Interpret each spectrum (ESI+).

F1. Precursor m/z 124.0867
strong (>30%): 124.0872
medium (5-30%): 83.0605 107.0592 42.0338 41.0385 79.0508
The ion is C6H10N3+. Retention 4475 s.

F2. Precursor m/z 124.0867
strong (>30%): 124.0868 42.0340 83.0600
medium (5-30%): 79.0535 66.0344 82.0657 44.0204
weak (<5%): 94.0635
The ion is C6H10N3+. Retention 4477 s.

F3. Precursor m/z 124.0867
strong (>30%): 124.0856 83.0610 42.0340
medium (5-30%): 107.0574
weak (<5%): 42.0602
The ion is C6H10N3+. Retention 4508 s.

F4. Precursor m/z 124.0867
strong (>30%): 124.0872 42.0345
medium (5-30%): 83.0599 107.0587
The ion is C6H10N3+. Retention 4510 s.

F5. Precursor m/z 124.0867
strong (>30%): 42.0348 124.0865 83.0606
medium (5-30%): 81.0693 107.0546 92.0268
The ion is C6H10N3+. Retention 4543 s.

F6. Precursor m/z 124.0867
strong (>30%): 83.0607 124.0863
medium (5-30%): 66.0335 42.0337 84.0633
The ion is C6H10N3+. Likely class: Organonitrogen compounds. Retention 4576 s.

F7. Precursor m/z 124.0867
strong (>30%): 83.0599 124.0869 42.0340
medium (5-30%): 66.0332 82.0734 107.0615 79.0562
The ion is C6H10N3+. Retention 4578 s.

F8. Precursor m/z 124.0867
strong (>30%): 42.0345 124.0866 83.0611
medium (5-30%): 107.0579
The ion is C6H10N3+. Retention 4611 s.

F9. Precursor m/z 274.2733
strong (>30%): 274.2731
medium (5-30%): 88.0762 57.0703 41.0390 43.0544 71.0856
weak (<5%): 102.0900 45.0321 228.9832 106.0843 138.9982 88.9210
The ion is C16H36NO2+. Likely class: Organonitrogen compounds. Retention 4635 s.
Chance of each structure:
- Palmitic acid, CCCCCCCCCCCCCCCC(=O)O as [M+NH4]+ 0.30
- Lauryldiethanolamine, CCCCCCCCCCCCN(CCO)CCO as [M+H]+ 0.06
- none of these 0.64

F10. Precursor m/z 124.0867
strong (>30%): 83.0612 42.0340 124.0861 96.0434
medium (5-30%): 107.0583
The ion is C6H10N3+. Retention 4642 s.

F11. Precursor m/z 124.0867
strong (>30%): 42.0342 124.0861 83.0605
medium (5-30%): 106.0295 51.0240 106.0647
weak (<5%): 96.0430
The ion is C6H10N3+. Retention 4643 s.

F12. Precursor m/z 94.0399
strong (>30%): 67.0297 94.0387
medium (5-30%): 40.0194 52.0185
Likely formula C4H3N3 ([M+H]+, ion C4H4N3+). Retention 4651 s.
Chance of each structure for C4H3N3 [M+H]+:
- 1H-imidazole-5-carbonitrile, N#Cc1cnc[nH]1 0.08
- 2-(aminomethylidene)propanedinitrile, N#CC(C#N)=CN 0.07
- none of these 0.85

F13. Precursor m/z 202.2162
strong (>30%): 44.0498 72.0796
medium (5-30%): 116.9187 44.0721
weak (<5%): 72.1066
Unassigned. Retention 4655 s.

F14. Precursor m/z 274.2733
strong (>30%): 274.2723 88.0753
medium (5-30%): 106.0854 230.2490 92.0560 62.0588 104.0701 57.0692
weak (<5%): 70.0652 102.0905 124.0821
The ion is C16H36NO2+. Likely class: Organonitrogen compounds. Retention 4730 s.
Chance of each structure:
- Palmitic acid, CCCCCCCCCCCCCCCC(=O)O as [M+NH4]+ 0.30
- Lauryldiethanolamine, CCCCCCCCCCCCN(CCO)CCO as [M+H]+ 0.05
- none of these 0.65

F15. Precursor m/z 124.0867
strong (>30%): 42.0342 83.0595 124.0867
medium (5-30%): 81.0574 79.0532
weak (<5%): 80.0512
The ion is C6H10N3+. Retention 4739 s.

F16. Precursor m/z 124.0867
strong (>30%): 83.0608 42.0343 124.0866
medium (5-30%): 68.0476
The ion is C6H10N3+. Retention 4771 s.

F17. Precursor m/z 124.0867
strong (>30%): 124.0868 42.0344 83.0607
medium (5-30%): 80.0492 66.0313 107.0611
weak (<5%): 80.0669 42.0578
The ion is C6H10N3+. Retention 4805 s.

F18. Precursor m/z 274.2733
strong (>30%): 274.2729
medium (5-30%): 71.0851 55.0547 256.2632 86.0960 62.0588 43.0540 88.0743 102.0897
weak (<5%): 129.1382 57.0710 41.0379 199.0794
Likely formula C16H35NO2 ([M+H]+, ion C16H36NO2+). Likely class: Organonitrogen compounds. Retention 4827 s.
Chance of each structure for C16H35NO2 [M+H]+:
- Lauryldiethanolamine, CCCCCCCCCCCCN(CCO)CCO 0.30
- 2-(2-hydroxyethylamino)tetradecan-1-ol, CCCCCCCCCCCCC(CO)NCCO 0.04
- 14-(2-hydroxyethylamino)tetradecan-1-ol, OCCCCCCCCCCCCCCNCCO 0.03
- none of these 0.63

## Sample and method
Organism: Homo sapiens
Mass spectrometer: 6545 Q-TOF LC/MS
Dose: 12 uL injection
Data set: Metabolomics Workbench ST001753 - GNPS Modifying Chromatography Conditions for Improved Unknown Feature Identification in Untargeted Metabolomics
Keywords: GNPS
